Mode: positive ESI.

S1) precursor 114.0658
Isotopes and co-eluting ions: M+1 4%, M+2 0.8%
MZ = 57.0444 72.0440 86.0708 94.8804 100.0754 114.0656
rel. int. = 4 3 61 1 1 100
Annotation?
Likely formula C4H7N3O ([M+H]+, ion C4H8N3O+). It comes off at 5.3 min. CE 35.
Ranked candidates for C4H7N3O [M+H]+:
Creatinine, Cn1cc(O)nc1N, p=0.35
none of these, p=0.65
Fragment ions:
57.0444 C2H5N2+ loss of C2H3NO
72.0440 C3H6NO+ loss of CH2N2
86.0708 C3H8N3+ loss of CO
114.0656 C4H8N3O+ (precursor)

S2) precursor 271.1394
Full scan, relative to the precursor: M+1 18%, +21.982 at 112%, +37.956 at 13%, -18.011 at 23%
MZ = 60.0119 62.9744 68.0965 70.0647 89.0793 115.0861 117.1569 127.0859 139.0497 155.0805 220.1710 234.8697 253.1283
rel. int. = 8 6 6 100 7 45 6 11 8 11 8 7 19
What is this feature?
Likely formula C11H18N4O4 ([M+H]+, ion C11H19N4O4+). It comes off at 5.3 min. CE 35.
Ranked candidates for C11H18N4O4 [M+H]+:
CC(=O)NCC(=O)NCC(=O)N1CCCC1C(N)=O (in silico), p=0.19
none of these, p=0.81
Fragment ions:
70.0647 C4H8N+
115.0861 C5H11N2O+ loss of C6H8N2O3
127.0859 C6H11N2O+ loss of C5H8N2O3
139.0497 C6H7N2O2+ loss of C5H12N2O2
155.0805 C7H11N2O2+ loss of C4H8N2O2
253.1283 C11H17N4O3+ loss of H2O

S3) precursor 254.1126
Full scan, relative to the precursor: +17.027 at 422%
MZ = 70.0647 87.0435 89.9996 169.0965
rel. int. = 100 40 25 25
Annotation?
Composition C11H16N3O4+; not identified further. It comes off at 5.2 min. CE 35.
Fragment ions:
70.0647 C4H8N+ loss of C7H8N2O4
87.0435 C4H7O2+ loss of C7H9N3O2
169.0965 C8H13N2O2+ loss of C3H3NO2

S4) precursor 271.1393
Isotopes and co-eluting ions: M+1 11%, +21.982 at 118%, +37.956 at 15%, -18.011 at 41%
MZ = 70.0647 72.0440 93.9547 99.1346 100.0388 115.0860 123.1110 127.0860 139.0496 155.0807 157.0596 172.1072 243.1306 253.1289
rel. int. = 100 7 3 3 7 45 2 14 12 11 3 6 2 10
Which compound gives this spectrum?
Likely formula C11H18N4O4 ([M+H]+, ion C11H19N4O4+). It comes off at 5.2 min. CE 35.
Ranked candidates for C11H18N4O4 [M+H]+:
CC(=O)NCC(=O)NCC(=O)N1CCCC1C(N)=O (in silico), p=0.19
none of these, p=0.81
Fragment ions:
70.0647 C4H8N+
72.0440 C3H6NO+ loss of C8H13N3O3
100.0388 C4H6NO2+ loss of C7H13N3O2
115.0860 C5H11N2O+ loss of C6H8N2O3
127.0860 C6H11N2O+ loss of C5H8N2O3
139.0496 C6H7N2O2+ loss of C5H12N2O2
155.0807 C7H11N2O2+ loss of C4H8N2O2
172.1072 C7H14N3O2+ loss of C4H5NO2
253.1289 C11H17N4O3+ loss of H2O

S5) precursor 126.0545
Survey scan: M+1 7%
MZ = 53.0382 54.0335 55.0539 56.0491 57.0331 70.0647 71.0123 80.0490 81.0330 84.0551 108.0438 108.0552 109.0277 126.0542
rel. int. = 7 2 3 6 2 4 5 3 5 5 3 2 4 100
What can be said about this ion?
Likely formula C6H7NO2 ([M+H]+, ion C6H8NO2+). It comes off at 5.1 min. CE 35.
Ranked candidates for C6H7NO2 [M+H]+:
2-methyl-4H-1,4-oxazepin-5-one, CC1=CNC(=O)C=CO1, p=0.06
Cc1occc(=O)c1N (in silico), p=0.04
Cc1c(N)occc1=O (in silico), p=0.03
none of these, p=0.87
Fragment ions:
53.0382 C4H5+ loss of C2H3NO2
54.0335 C3H4N+ loss of C3H4O2
55.0539 C4H7+ loss of C2HNO2
56.0491 C3H6N+ loss of C3H2O2
57.0331 C3H5O+ loss of C3H3NO
70.0647 C4H8N+ loss of C2O2
71.0123 C3H3O2+ loss of C3H5N
80.0490 C5H6N+ loss of CH2O2
81.0330 C5H5O+ loss of CH3NO
108.0438 C6H6NO+ loss of H2O
109.0277 C6H5O2+ loss of NH3
126.0542 C6H8NO2+ (precursor)

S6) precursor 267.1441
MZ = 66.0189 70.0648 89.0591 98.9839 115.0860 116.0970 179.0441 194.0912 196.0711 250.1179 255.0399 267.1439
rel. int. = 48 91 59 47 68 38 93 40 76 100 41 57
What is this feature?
Tentative composition C12H19N4O3+. It comes off at 5.1 min. CE 35.
Fragment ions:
70.0648 C4H8N+ loss of C8H11N3O3
115.0860 C5H11N2O+ loss of C7H8N2O2
179.0441 C8H7N2O3+ loss of C4H12N2
194.0912 C9H12N3O2+ loss of C3H7NO
196.0711 C8H10N3O3+ loss of C4H9N
250.1179 C12H16N3O3+ loss of NH3
267.1439 C12H19N4O3+ (precursor)

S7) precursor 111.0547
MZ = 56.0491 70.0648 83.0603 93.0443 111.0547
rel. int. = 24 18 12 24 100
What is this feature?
Likely formula C5H6N2O ([M+H]+, ion C5H7N2O+). It comes off at 5.1 min. CE 35.
Ranked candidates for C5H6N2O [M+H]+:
1-Acetylimidazole, CC(=O)n1ccnc1, p=0.48
3-methyl-1H-pyridazin-6-one, Cc1ccc(=O)[nH]n1, p=0.06
3-amino-1H-pyridin-2-one, Nc1ccc[nH]c1=O, p=0.03
none of these, p=0.43
Fragment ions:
56.0491 C3H6N+ loss of C2HNO
83.0603 C4H7N2+ loss of CO
93.0443 C5H5N2+ loss of H2O
111.0547 C5H7N2O+ (precursor)

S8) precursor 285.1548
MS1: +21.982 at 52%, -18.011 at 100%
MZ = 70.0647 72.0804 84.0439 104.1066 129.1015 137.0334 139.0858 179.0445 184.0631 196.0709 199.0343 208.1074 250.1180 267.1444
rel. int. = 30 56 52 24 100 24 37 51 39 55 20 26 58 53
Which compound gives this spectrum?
Composition C12H21N4O4+; not identified further. It comes off at 5.0 min. CE 35.
Fragment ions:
70.0647 C4H8N+
72.0804 C4H10N+
84.0439 C4H6NO+
104.1066 C5H14NO+ loss of C7H7N3O3
129.1015 C6H13N2O+ loss of C6H8N2O3
137.0334 C6H5N2O2+ loss of C6H16N2O2
139.0858 C7H11N2O+ loss of C5H10N2O3
184.0631 C11H8N2O+•
196.0709 C8H10N3O3+ loss of C4H11NO
208.1074 C10H14N3O2+ loss of C2H7NO2
250.1180 C12H16N3O3+ loss of H2O + NH3
267.1444 C12H19N4O3+ loss of H2O

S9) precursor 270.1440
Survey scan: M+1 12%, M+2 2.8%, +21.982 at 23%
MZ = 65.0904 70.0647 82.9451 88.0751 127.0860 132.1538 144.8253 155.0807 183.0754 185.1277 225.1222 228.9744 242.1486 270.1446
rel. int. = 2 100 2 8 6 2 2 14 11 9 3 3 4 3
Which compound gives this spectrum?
Likely formula C12H19N3O4 ([M+H]+, ion C12H20N3O4+). Likely class: Carboxylic acids and derivatives. It comes off at 5.0 min. CE 35.
Fragment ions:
70.0647 C4H8N+
88.0751 C4H10NO+ loss of C8H10N2O3
127.0860 C6H11N2O+ loss of C6H9NO3
155.0807 C7H11N2O2+ loss of C5H9NO2
183.0754 C8H11N2O3+ loss of C4H9NO
185.1277 C9H17N2O2+ loss of C3H3NO2
242.1486 C11H20N3O3+ loss of CO
270.1446 C12H20N3O4+ (precursor)

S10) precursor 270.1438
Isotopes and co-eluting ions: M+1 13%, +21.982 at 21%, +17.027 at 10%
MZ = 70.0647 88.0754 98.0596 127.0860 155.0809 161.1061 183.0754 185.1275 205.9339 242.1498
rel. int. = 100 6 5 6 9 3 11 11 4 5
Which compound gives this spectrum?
Likely formula C12H19N3O4 ([M+H]+, ion C12H20N3O4+). It comes off at 5.0 min. CE 35.
Fragment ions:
70.0647 C4H8N+
88.0754 C4H10NO+ loss of C8H10N2O3
98.0596 C5H8NO+ loss of C7H12N2O3
127.0860 C6H11N2O+ loss of C6H9NO3
155.0809 C7H11N2O2+ loss of C5H9NO2
183.0754 C8H11N2O3+ loss of C4H9NO
185.1275 C9H17N2O2+ loss of C3H3NO2

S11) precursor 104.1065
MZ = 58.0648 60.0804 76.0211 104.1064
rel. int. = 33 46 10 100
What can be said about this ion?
Composition C5H14NO+; not identified further. Likely class: Organonitrogen compounds. Possibly formed in the source. It comes off at 5.0 min. CE 35.
Fragment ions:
58.0648 C3H8N+ loss of C2H6O
60.0804 C3H10N+ loss of C2H4O
104.1064 C5H14NO+ (precursor)

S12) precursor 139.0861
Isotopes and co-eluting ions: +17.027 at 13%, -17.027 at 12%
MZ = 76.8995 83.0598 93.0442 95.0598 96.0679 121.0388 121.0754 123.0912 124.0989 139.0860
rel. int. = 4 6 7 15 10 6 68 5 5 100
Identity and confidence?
Composition C7H11N2O+; not identified further. It comes off at 5.0 min. CE 35.
Fragment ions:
83.0598 C4H7N2+ loss of C3H4O
93.0442 C5H5N2+ loss of C2H6O
95.0598 C5H7N2+ loss of C2H4O
121.0754 C7H9N2+ loss of H2O
139.0860 C7H11N2O+ (precursor)

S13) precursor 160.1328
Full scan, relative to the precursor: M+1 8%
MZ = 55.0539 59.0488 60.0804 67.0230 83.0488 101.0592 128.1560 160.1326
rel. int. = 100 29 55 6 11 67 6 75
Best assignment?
Composition C8H18NO2+; not identified further. Possibly formed in the source. It comes off at 5.3 min. CE 35.
Fragment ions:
55.0539 C4H7+ loss of C4H11NO2
59.0488 C3H7O+ loss of C5H11NO
60.0804 C3H10N+ loss of C5H8O2
83.0488 C5H7O+ loss of C3H11NO
101.0592 C5H9O2+ loss of C3H9N
160.1326 C8H18NO2+ (precursor)

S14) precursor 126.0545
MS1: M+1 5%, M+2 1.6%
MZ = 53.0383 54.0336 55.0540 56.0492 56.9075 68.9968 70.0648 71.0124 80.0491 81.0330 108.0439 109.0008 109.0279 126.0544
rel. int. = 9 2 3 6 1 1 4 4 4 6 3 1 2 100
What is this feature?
Likely formula C6H7NO2 ([M+H]+, ion C6H8NO2+). It comes off at 5.3 min. CE 35.
Ranked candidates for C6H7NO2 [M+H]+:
2-methyl-4H-1,4-oxazepin-5-one, CC1=CNC(=O)C=CO1, p=0.06
Cc1occc(=O)c1N (in silico), p=0.04
Cc1c(N)occc1=O (in silico), p=0.03
none of these, p=0.87
Fragment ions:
53.0383 C4H5+ loss of C2H3NO2
54.0336 C3H4N+ loss of C3H4O2
55.0540 C4H7+ loss of C2HNO2
56.0492 C3H6N+ loss of C3H2O2
68.9968 C3HO2+ loss of C3H7N
70.0648 C4H8N+ loss of C2O2
71.0124 C3H3O2+ loss of C3H5N
80.0491 C5H6N+ loss of CH2O2
81.0330 C5H5O+ loss of CH3NO
108.0439 C6H6NO+ loss of H2O
109.0279 C6H5O2+ loss of NH3
126.0544 C6H8NO2+ (precursor)

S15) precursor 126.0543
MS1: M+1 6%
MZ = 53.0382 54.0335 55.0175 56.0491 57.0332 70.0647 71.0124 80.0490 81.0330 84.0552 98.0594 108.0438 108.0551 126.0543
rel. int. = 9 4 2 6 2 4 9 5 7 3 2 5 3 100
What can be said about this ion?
Composition C6H8NO2+; not identified further. It comes off at 5.1 min. CE 35.
Fragment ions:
53.0382 C4H5+ loss of C2H3NO2
54.0335 C3H4N+ loss of C3H4O2
55.0175 C3H3O+ loss of C3H5NO
56.0491 C3H6N+ loss of C3H2O2
57.0332 C3H5O+ loss of C3H3NO
70.0647 C4H8N+ loss of C2O2
71.0124 C3H3O2+ loss of C3H5N
80.0490 C5H6N+ loss of CH2O2
81.0330 C5H5O+ loss of CH3NO
98.0594 C5H8NO+ loss of CO
108.0438 C6H6NO+ loss of H2O
126.0543 C6H8NO2+ (precursor)

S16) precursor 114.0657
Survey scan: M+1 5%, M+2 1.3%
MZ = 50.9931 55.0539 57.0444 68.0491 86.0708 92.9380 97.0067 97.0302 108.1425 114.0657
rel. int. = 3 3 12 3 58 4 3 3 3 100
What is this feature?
Likely formula C4H7N3O ([M+H]+, ion C4H8N3O+). It comes off at 5.3 min. CE 35.
Ranked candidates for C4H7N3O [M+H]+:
2-amino-3-methylimidazol-4-ol, Cn1c(O)cnc1N, p=0.12
Creatinine, CN1CC(=O)NC1=N, p=0.05
none of these, p=0.83
Fragment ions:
57.0444 C2H5N2+ loss of C2H3NO
86.0708 C3H8N3+ loss of CO
114.0657 C4H8N3O+ (precursor)

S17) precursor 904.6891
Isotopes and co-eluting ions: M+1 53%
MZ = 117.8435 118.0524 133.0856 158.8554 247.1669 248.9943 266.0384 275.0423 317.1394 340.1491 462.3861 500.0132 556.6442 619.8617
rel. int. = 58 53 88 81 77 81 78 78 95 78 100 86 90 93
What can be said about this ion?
Not annotated. It comes off at 5.3 min. CE 35.

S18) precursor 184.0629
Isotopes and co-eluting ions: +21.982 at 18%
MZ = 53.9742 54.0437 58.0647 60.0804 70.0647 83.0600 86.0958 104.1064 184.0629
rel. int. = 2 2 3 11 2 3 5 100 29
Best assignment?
Composition C5H14NO4S+; not identified further. Likely class: Organic sulfuric acids and derivatives. It comes off at 5.1 min. CE 35.
Fragment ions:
60.0804 C3H10N+ loss of C2H4O4S
86.0958 C5H12N+ loss of H2O4S
104.1064 C5H14NO+ loss of SO3
184.0629 C5H14NO4S+ (precursor)

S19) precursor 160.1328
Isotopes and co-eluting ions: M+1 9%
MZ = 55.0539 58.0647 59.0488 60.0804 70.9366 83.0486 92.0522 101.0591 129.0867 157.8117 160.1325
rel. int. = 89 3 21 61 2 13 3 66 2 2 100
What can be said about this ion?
Composition C8H18NO2+; not identified further. Possibly formed in the source. It comes off at 5.3 min. CE 35.
Fragment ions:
55.0539 C4H7+ loss of C4H11NO2
59.0488 C3H7O+ loss of C5H11NO
60.0804 C3H10N+ loss of C5H8O2
83.0486 C5H7O+ loss of C3H11NO
101.0591 C5H9O2+ loss of C3H9N
160.1325 C8H18NO2+ (precursor)

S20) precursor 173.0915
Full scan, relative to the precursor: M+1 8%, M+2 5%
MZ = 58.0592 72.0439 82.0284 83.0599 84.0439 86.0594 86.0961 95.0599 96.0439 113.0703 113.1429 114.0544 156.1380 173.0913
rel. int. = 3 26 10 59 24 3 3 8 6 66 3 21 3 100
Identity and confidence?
Likely formula C7H12N2O3 ([M+H]+, ion C7H13N2O3+). It comes off at 5.3 min. CE 35.
Ranked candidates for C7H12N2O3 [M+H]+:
COC(=O)C1N=C(C)NCC1O (in silico), p=0.12
none of these, p=0.88
Fragment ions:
72.0439 C3H6NO+ loss of C4H7NO2
82.0284 C4H4NO+ loss of C3H9NO2
83.0599 C4H7N2+ loss of C3H6O3
84.0439 C4H6NO+ loss of C3H7NO2
86.0594 C4H8NO+ loss of C3H5NO2
86.0961 C5H12N+ loss of C2HNO3
95.0599 C5H7N2+ loss of C2H6O3
96.0439 C5H6NO+ loss of C2H7NO2
113.0703 C5H9N2O+ loss of C2H4O2
114.0544 C5H8NO2+ loss of C2H5NO
173.0913 C7H13N2O3+ (precursor)

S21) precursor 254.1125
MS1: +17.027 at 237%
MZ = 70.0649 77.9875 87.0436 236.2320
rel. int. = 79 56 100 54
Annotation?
Composition C11H16N3O4+; not identified further. It comes off at 5.1 min. CE 35.
Ranked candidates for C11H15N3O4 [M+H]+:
O=C(O)CCCC(=O)NC1(c2ncon2)CCC1, p=0.15
none of these, p=0.85
Fragment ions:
70.0649 C4H8N+ loss of C7H8N2O4
87.0436 C4H7O2+ loss of C7H9N3O2

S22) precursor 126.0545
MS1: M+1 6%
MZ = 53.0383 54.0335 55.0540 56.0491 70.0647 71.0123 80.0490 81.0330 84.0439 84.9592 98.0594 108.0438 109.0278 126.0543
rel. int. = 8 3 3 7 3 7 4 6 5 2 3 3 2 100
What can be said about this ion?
Likely formula C6H7NO2 ([M+H]+, ion C6H8NO2+). It comes off at 5.3 min. CE 35.
Ranked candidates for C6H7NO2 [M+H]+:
2-methyl-4H-1,4-oxazepin-5-one, CC1=CNC(=O)C=CO1, p=0.06
Cc1occc(=O)c1N (in silico), p=0.04
Cc1c(N)occc1=O (in silico), p=0.03
none of these, p=0.87
Fragment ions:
53.0383 C4H5+ loss of C2H3NO2
54.0335 C3H4N+ loss of C3H4O2
55.0540 C4H7+ loss of C2HNO2
56.0491 C3H6N+ loss of C3H2O2
70.0647 C4H8N+ loss of C2O2
71.0123 C3H3O2+ loss of C3H5N
80.0490 C5H6N+ loss of CH2O2
81.0330 C5H5O+ loss of CH3NO
84.0439 C4H6NO+ loss of C2H2O
98.0594 C5H8NO+ loss of CO
108.0438 C6H6NO+ loss of H2O
109.0278 C6H5O2+ loss of NH3
126.0543 C6H8NO2+ (precursor)

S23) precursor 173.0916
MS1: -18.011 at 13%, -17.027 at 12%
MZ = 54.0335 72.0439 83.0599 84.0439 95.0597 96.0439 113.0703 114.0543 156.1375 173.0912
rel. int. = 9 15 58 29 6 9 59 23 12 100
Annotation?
Likely formula C7H12N2O3 ([M+H]+, ion C7H13N2O3+). It comes off at 5.2 min. CE 35.
Ranked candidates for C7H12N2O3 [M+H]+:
COC(=O)C1N=C(C)NCC1O (in silico), p=0.12
none of these, p=0.88
Fragment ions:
54.0335 C3H4N+ loss of C4H9NO3
72.0439 C3H6NO+ loss of C4H7NO2
83.0599 C4H7N2+ loss of C3H6O3
84.0439 C4H6NO+ loss of C3H7NO2
95.0597 C5H7N2+ loss of C2H6O3
96.0439 C5H6NO+ loss of C2H7NO2
113.0703 C5H9N2O+ loss of C2H4O2
114.0543 C5H8NO2+ loss of C2H5NO
173.0912 C7H13N2O3+ (precursor)

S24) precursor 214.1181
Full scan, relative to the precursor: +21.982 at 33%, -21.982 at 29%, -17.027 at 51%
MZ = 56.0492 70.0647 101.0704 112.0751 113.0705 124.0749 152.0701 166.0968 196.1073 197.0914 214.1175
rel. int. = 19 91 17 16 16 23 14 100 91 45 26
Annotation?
Likely formula C9H15N3O3 ([M+H]+, ion C9H16N3O3+). It comes off at 5.3 min. CE 35.
Fragment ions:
56.0492 C3H6N+ loss of C6H10N2O3
70.0647 C4H8N+ loss of C5H8N2O3
101.0704 C4H9N2O+ loss of C5H7NO2
112.0751 C6H10NO+ loss of C3H6N2O2
113.0705 C5H9N2O+ loss of C4H7NO2
124.0749 C7H10NO+ loss of C2H6N2O2
152.0701 C8H10NO2+ loss of CH6N2O
166.0968 C8H12N3O+ loss of CH4O2
196.1073 C9H14N3O2+ loss of H2O
197.0914 C9H13N2O3+ loss of NH3
214.1175 C9H16N3O3+ (precursor)

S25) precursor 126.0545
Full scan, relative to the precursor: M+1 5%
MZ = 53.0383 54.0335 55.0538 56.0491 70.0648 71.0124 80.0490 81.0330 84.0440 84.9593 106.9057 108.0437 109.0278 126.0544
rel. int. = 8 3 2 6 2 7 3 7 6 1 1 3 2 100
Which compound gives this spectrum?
Likely formula C6H7NO2 ([M+H]+, ion C6H8NO2+). It comes off at 5.2 min. CE 35.
Ranked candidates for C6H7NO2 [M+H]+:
2-methyl-4H-1,4-oxazepin-5-one, CC1=CNC(=O)C=CO1, p=0.06
Cc1occc(=O)c1N (in silico), p=0.04
Cc1c(N)occc1=O (in silico), p=0.03
none of these, p=0.87
Fragment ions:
53.0383 C4H5+ loss of C2H3NO2
54.0335 C3H4N+ loss of C3H4O2
55.0538 C4H7+ loss of C2HNO2
56.0491 C3H6N+ loss of C3H2O2
70.0648 C4H8N+ loss of C2O2
71.0124 C3H3O2+ loss of C3H5N
80.0490 C5H6N+ loss of CH2O2
81.0330 C5H5O+ loss of CH3NO
84.0440 C4H6NO+ loss of C2H2O
108.0437 C6H6NO+ loss of H2O
109.0278 C6H5O2+ loss of NH3
126.0544 C6H8NO2+ (precursor)

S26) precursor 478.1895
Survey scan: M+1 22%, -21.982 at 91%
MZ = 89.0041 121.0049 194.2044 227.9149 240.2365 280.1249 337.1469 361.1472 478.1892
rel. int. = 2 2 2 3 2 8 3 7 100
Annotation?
No confident match or formula. It comes off at 5.1 min. CE 35.

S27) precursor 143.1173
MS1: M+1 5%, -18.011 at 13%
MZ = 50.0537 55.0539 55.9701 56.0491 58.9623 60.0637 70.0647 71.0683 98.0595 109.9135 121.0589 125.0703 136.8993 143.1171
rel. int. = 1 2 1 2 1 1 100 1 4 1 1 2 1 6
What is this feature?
Composition C7H15N2O+; not identified further. It comes off at 5.0 min. CE 35.
Fragment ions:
70.0647 C4H8N+ loss of C3H7NO
143.1171 C7H15N2O+ (precursor)

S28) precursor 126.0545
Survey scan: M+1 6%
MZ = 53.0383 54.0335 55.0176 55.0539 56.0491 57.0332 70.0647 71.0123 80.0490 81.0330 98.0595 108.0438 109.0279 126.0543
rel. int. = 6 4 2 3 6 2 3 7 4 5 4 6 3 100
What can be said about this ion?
Composition C6H8NO2+; not identified further. It comes off at 5.0 min. CE 35.
Fragment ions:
53.0383 C4H5+ loss of C2H3NO2
54.0335 C3H4N+ loss of C3H4O2
55.0176 C3H3O+ loss of C3H5NO
55.0539 C4H7+ loss of C2HNO2
56.0491 C3H6N+ loss of C3H2O2
57.0332 C3H5O+ loss of C3H3NO
70.0647 C4H8N+ loss of C2O2
71.0123 C3H3O2+ loss of C3H5N
80.0490 C5H6N+ loss of CH2O2
81.0330 C5H5O+ loss of CH3NO
98.0595 C5H8NO+ loss of CO
108.0438 C6H6NO+ loss of H2O
109.0279 C6H5O2+ loss of NH3
126.0543 C6H8NO2+ (precursor)

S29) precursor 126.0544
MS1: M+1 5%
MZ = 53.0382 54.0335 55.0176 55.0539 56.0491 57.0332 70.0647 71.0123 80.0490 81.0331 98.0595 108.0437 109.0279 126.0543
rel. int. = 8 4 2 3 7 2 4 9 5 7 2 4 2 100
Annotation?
Composition C6H8NO2+; not identified further. It comes off at 5.2 min. CE 35.
Fragment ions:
53.0382 C4H5+ loss of C2H3NO2
54.0335 C3H4N+ loss of C3H4O2
55.0176 C3H3O+ loss of C3H5NO
55.0539 C4H7+ loss of C2HNO2
56.0491 C3H6N+ loss of C3H2O2
57.0332 C3H5O+ loss of C3H3NO
70.0647 C4H8N+ loss of C2O2
71.0123 C3H3O2+ loss of C3H5N
80.0490 C5H6N+ loss of CH2O2
81.0331 C5H5O+ loss of CH3NO
98.0595 C5H8NO+ loss of CO
108.0437 C6H6NO+ loss of H2O
109.0279 C6H5O2+ loss of NH3
126.0543 C6H8NO2+ (precursor)

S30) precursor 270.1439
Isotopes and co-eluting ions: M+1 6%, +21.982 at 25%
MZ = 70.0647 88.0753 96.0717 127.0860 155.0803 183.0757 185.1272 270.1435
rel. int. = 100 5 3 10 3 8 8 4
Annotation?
Likely formula C12H19N3O4 ([M+H]+, ion C12H20N3O4+). Likely class: Carboxylic acids and derivatives. It comes off at 5.1 min. CE 35.
Fragment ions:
70.0647 C4H8N+
88.0753 C4H10NO+ loss of C8H10N2O3
127.0860 C6H11N2O+ loss of C6H9NO3
183.0757 C8H11N2O3+ loss of C4H9NO
185.1272 C9H17N2O2+ loss of C3H3NO2
270.1435 C12H20N3O4+ (precursor)

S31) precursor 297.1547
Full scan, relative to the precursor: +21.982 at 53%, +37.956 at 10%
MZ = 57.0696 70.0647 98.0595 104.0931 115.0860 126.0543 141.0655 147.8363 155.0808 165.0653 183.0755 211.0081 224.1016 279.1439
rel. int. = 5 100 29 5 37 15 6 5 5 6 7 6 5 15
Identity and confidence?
Likely formula C13H20N4O4 ([M+H]+, ion C13H21N4O4+). It comes off at 5.1 min. CE 35.
Ranked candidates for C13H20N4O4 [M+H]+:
NC(=O)C1CCCN1C(=O)CNC(=O)C1CCCN1C=O (in silico), p=0.13
CC(NC(=O)C1CCC(=O)N1)C(=O)N1CCCC1C(N)=O, p=0.04
none of these, p=0.83
Fragment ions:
57.0696 C4H9+
70.0647 C4H8N+
98.0595 C5H8NO+ loss of C8H13N3O3
115.0860 C5H11N2O+ loss of C8H10N2O3
126.0543 C6H8NO2+ loss of C7H13N3O2
141.0655 C6H9N2O2+ loss of C7H12N2O2
155.0808 C7H11N2O2+ loss of C6H10N2O2
165.0653 C8H9N2O2+ loss of C5H12N2O2
183.0755 C8H11N2O3+ loss of C5H10N2O
224.1016 C10H14N3O3+ loss of C3H7NO
279.1439 C13H19N4O3+ loss of H2O

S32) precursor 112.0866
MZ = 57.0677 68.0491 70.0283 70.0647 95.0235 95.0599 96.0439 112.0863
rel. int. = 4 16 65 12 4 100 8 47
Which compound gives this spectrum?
Likely formula C5H9N3 ([M+H]+, ion C5H10N3+). Likely class: Organonitrogen compounds. It comes off at 5.3 min. CE 35.
Ranked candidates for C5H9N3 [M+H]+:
Histamine, NCCc1c[nH]cn1, p=0.46
none of these, p=0.54
Fragment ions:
68.0491 C4H6N+ loss of CH4N2
70.0647 C4H8N+ loss of CH2N2
95.0599 C5H7N2+ loss of NH3
112.0863 C5H10N3+ (precursor)

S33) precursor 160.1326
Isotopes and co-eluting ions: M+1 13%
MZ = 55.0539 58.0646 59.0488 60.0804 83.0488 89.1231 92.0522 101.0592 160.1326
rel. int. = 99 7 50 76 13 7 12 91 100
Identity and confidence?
Composition C8H18NO2+; not identified further. Possibly formed in the source. It comes off at 5.2 min. CE 35.
Fragment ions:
55.0539 C4H7+ loss of C4H11NO2
58.0646 C3H8N+ loss of C5H10O2
59.0488 C3H7O+ loss of C5H11NO
60.0804 C3H10N+ loss of C5H8O2
83.0488 C5H7O+ loss of C3H11NO
101.0592 C5H9O2+ loss of C3H9N
160.1326 C8H18NO2+ (precursor)

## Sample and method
Sample origin: Homo sapiens
Instrument: Obitrap ID-X Tribrid
Time: 834 days post-mortem
Clinical group: deceased body donor
Method: HILIC, positive ESI, metabolomics
Material: tibial bone
Decomposition stage: Skeletonised
Title: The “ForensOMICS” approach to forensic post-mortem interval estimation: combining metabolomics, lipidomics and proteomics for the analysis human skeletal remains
